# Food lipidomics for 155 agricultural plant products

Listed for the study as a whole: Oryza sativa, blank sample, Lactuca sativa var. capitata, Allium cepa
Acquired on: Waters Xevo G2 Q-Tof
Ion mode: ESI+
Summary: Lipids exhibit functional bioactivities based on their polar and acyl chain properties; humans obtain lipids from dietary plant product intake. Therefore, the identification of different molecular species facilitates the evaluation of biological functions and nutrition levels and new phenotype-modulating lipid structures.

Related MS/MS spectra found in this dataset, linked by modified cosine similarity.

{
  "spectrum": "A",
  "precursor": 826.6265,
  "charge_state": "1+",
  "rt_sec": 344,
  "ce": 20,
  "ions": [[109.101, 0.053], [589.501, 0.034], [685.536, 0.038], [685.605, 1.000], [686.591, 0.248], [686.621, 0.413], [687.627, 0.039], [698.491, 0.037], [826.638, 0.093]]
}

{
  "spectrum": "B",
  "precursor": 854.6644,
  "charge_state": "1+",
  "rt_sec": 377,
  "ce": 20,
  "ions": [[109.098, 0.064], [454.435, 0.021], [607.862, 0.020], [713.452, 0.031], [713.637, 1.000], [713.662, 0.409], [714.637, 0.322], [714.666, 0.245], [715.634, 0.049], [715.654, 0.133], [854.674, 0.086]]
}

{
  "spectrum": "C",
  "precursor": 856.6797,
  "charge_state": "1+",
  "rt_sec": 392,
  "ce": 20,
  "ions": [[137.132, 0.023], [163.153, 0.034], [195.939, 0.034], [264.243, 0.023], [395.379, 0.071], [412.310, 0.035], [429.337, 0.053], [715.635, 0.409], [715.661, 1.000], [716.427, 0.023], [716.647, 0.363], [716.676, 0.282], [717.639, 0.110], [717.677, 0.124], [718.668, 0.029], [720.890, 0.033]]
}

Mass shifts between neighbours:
B vs A: delta m/z 28.038, +C2H4
C vs B: delta m/z 2.015, +H2

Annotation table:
A: C47H89NO8P+; most likely C47H88NO8P as [M+H]+. No structure assigned.
B: phosphatidylethanolamine; PE 44:3; C49H92NO8P; [M+H]+.
C: Fragments: 717.639 C46H85O5+, 715.661 C47H87O4+, 715.635 C43H88O5P+. Level 3: PE 44:2 | C49H94NO8P | [M+H]+.
